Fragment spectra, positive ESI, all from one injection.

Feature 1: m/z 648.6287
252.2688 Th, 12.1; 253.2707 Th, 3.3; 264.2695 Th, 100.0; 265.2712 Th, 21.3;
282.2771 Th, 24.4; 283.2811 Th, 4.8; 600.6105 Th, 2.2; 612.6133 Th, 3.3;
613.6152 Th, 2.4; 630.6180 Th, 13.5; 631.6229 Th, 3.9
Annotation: Fragment formulas: 630.6180 C42H80NO2+, 282.2771 C18H36NO+, 264.2695 C18H34N+. ceramide; Cer 18:1;O2/24:1; C42H81NO3; [M+H]+. RT 11.7 min.

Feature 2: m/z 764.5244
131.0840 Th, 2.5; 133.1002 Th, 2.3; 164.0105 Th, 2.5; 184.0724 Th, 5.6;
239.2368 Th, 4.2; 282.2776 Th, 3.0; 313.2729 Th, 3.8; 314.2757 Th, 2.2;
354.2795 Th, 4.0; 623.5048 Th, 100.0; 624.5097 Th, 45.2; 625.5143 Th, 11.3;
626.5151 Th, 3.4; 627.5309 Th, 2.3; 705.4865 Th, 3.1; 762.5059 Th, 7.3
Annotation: The ion is C43H75NO8P+. Class: Glycerophospholipids. Confidence 0.99. RT 13.1 min.

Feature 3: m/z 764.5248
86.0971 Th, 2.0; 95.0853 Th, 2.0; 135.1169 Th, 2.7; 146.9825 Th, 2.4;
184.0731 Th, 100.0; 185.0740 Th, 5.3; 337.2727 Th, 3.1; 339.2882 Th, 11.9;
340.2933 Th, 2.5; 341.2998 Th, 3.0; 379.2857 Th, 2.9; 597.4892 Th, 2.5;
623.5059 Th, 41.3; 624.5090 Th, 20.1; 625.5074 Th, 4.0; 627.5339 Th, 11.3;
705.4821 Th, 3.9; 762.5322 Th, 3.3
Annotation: Fragments: 627.5339 C41H71O4+, 623.5059 C41H67O4+, 339.2882 C21H39O3+. The ion is C43H75NO8P+. Class: Glycerophospholipids. Confidence 0.99. RT 10.7 min.

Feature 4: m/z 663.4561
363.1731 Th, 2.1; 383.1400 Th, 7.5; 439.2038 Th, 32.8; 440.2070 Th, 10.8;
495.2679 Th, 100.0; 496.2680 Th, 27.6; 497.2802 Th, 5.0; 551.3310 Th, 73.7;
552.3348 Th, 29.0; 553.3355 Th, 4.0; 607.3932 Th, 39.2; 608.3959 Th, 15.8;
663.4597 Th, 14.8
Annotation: Fragments: 607.3932 C38H56O4P+, 551.3310 C34H48O4P+, 495.2679 C30H40O4P+, 439.2038 C26H32O4P+, 383.1400 C22H24O4P+. Neutral formula C42H63O4P ([M+H]+); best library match Tris(2,4-di-tert-butylphenyl)phosphate, SMILES CC(C)(C)c1ccc(OP(=O)(Oc2ccc(C(C)(C)C)cc2C(C)(C)C)Oc2ccc(C(C)(C)C)cc2C(C)(C)C)c(C(C)(C)C)c1. Belongs to Organic acids and derivatives > Organic phosphoric acids and derivatives. RT 11.8 min.

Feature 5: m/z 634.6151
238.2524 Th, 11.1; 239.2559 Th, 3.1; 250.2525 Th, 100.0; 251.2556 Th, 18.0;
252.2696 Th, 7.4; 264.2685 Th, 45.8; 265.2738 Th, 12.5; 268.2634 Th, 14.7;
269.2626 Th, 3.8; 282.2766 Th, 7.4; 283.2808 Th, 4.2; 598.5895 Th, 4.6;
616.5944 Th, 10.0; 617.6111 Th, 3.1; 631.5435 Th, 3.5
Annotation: Assigned ions: 264.2685 C18H34N+, 250.2525 C17H32N+. [M+H]+ of Cer 41:2;O2, C41H79NO3 (rule-based lipid annotation). RT 10.9 min.

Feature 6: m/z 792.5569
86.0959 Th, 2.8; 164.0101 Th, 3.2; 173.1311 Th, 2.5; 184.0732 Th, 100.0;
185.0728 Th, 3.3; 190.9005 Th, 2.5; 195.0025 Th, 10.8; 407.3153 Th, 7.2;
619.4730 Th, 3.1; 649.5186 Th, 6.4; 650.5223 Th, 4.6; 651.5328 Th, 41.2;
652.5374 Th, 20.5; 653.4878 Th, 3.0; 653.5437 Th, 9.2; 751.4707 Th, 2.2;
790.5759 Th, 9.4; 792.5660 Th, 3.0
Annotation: The ion is C45H79NO8P+. Class: Glycerophospholipids. Confidence 0.96. RT 10.6 min.

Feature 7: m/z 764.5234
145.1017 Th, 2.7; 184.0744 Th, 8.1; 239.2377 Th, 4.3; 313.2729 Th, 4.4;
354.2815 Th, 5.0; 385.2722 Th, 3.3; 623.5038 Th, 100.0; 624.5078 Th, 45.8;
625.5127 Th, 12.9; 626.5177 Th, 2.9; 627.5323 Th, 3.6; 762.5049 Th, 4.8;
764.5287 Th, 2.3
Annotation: Peaks explained: 313.2729 C19H37O3+, 239.2377 C16H31O+. The ion is C43H75NO8P+. Class: Glycerophospholipids. Confidence 0.99. RT 13.1 min.

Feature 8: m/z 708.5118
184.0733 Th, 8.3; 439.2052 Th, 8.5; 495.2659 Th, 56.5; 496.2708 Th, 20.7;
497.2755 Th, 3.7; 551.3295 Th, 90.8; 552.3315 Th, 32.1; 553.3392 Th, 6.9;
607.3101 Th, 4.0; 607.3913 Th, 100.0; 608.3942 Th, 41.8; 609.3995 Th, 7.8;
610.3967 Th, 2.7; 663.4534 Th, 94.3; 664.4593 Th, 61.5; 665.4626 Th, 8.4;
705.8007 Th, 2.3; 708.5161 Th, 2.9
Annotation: Not annotated. RT 11.8 min.

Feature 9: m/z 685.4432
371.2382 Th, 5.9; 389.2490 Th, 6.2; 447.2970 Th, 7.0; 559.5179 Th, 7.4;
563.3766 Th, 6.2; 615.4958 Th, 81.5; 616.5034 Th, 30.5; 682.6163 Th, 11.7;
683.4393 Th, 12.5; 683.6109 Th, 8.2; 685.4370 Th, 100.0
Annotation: Not annotated. RT 12.0 min.

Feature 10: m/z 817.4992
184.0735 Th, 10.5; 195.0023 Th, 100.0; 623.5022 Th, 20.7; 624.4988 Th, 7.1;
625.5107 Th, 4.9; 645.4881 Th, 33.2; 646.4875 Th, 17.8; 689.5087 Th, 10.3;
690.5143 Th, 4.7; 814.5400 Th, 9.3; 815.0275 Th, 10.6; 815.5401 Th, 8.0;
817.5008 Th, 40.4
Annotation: Likely formula C44H75O10P ([M+Na]+, ion C44H75NaO10P+). Class: Glycerophospholipids. Confidence 0.91. RT 11.6 min.

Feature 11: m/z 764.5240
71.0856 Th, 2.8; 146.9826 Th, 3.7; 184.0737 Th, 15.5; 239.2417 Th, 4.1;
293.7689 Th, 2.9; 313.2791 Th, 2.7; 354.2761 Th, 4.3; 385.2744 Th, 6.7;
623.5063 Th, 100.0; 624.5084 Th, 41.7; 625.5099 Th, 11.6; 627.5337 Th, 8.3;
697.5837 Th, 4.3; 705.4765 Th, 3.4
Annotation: Fragment formulas: 627.5337 C41H71O4+, 623.5063 C41H67O4+, 385.2744 C25H37O3+. The ion is C43H75NO8P+. Class: Glycerophospholipids. Confidence 0.99. RT 11.3 min.

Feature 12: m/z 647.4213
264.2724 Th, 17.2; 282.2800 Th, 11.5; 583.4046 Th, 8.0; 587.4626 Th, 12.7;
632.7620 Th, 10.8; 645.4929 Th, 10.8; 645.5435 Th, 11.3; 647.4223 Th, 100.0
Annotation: Unknown. RT 11.5 min.

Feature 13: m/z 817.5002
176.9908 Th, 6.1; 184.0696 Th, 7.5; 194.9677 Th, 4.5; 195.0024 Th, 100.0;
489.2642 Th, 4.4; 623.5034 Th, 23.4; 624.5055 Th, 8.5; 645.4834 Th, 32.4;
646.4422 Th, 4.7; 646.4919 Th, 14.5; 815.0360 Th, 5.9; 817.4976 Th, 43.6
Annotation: Assigned ions: 195.0024 C3H9NaO6P+, 194.9677 C4H4O7P+, 176.9908 C3H7NaO5P+. Tentative composition C44H75NaO10P+. RT 11.5 min.

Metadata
Source given for the study: food metagenome
MS platform: maXis
Material: Trout_raw
Setting: solid material, frozen
Method: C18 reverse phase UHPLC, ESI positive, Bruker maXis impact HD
Extract: ethanol-water (19:1)
Data set: GFOP - Food - Beverage - Data set 1
Repository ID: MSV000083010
